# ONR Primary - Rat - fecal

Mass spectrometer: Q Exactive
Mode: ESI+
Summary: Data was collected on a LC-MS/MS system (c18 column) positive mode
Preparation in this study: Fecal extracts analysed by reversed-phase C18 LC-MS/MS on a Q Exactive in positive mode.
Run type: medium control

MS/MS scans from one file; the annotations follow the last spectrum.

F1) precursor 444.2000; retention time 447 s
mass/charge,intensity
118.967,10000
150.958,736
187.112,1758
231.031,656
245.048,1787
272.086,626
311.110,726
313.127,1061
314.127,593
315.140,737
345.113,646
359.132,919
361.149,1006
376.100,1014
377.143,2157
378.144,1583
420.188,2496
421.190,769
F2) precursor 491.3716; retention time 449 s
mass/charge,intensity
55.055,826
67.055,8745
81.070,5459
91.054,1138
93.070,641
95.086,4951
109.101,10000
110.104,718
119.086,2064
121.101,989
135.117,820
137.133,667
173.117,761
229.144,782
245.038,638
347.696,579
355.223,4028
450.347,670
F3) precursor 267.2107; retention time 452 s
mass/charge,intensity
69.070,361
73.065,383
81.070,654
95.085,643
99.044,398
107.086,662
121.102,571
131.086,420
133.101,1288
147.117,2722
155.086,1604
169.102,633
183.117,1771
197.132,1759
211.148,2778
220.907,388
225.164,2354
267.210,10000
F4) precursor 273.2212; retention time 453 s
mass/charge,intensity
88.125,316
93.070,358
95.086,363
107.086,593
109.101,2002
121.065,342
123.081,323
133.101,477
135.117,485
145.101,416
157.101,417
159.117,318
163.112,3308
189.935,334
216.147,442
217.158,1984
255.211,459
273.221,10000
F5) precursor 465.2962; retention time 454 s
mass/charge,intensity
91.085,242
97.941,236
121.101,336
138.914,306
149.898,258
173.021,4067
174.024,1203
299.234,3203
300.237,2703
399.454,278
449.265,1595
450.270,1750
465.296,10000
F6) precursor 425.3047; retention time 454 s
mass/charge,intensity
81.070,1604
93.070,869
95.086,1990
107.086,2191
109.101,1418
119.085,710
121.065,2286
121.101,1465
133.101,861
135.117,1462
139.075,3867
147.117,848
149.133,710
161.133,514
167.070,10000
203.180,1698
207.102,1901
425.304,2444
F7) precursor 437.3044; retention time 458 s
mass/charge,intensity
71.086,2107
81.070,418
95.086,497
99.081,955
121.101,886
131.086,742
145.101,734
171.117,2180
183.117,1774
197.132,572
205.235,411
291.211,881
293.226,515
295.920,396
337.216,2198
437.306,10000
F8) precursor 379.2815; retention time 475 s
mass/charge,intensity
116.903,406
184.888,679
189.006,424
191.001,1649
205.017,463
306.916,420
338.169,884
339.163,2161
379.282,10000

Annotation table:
F1 (444.2000): No annotation.
F2 (491.3716): The ion is C30H51O5+.
Assigned peaks: m/z 229.144 C12H21O4+ | m/z 173.117 C9H17O3+ | m/z 137.133 C10H17+ | m/z 135.117 C10H15+ | m/z 121.101 C9H13+ | m/z 119.086 C9H11+ | m/z 109.101 C8H13+ | m/z 95.086 C7H11+ | m/z 93.070 C7H9+ | m/z 91.054 C7H7+ | m/z 81.070 C6H9+ | m/z 67.055 C5H7+ | m/z 55.055 C4H7+
F3 (267.2107): The ion is C20H27+.
Assigned peaks: m/z 267.210 C20H27+ (precursor) | m/z 225.164 C17H21+ loss of C3H6 | m/z 211.148 C16H19+ loss of C4H8 | m/z 197.132 C15H17+ loss of C5H10 | m/z 183.117 C14H15+ loss of C6H12 | m/z 169.102 C13H13+ loss of C7H14 | m/z 155.086 C12H11+ | m/z 147.117 C11H15+ | m/z 133.101 C10H13+ | m/z 131.086 C10H11+ | m/z 121.102 C9H13+ | m/z 107.086 C8H11+ | m/z 95.085 C7H11+ | m/z 81.070 C6H9+ | m/z 69.070 C5H9+
F4 (273.2212): The ion is C19H29O+.
Assigned peaks: m/z 273.221 C19H29O+ (precursor) | m/z 255.211 C19H27+ loss of H2O | m/z 217.158 C15H21O+ loss of C4H8 | m/z 163.112 C11H15O+ | m/z 159.117 C12H15+ | m/z 157.101 C12H13+ | m/z 145.101 C11H13+ | m/z 135.117 C10H15+ | m/z 133.101 C10H13+ | m/z 123.081 C8H11O+ | m/z 121.065 C8H9O+ | m/z 109.101 C8H13+ | m/z 107.086 C8H11+ | m/z 95.086 C7H11+ | m/z 93.070 C7H9+
F5 (465.2962): Unassigned.
F6 (425.3047): The ion is C28H41O3+. Likely class: Prenol lipids.
Assigned peaks: m/z 425.304 C28H41O3+ (precursor) | m/z 207.102 C12H15O3+ | m/z 203.180 C15H23+ | m/z 167.070 C9H11O3+ | m/z 161.133 C12H17+ | m/z 149.133 C11H17+ | m/z 147.117 C11H15+ | m/z 139.075 C8H11O2+ | m/z 135.117 C10H15+ | m/z 133.101 C10H13+ | m/z 121.101 C9H13+ | m/z 121.065 C8H9O+ | m/z 119.085 C9H11+ | m/z 109.101 C8H13+ | m/z 107.086 C8H11+ | m/z 95.086 C7H11+ | m/z 93.070 C7H9+ | m/z 81.070 C6H9+
F7 (437.3044): Level 4: C29H41O3+.
Assigned peaks: m/z 437.306 C29H41O3+ (precursor) | m/z 337.216 C23H29O2+ | m/z 293.226 C22H29+ | m/z 291.211 C22H27+ | m/z 197.132 C15H17+ | m/z 183.117 C14H15+ | m/z 171.117 C13H15+ | m/z 145.101 C11H13+ | m/z 131.086 C10H11+ | m/z 121.101 C9H13+ | m/z 99.081 C6H11O+ | m/z 95.086 C7H11+ | m/z 81.070 C6H9+ | m/z 71.086 C5H11+
F8 (379.2815): Unassigned.
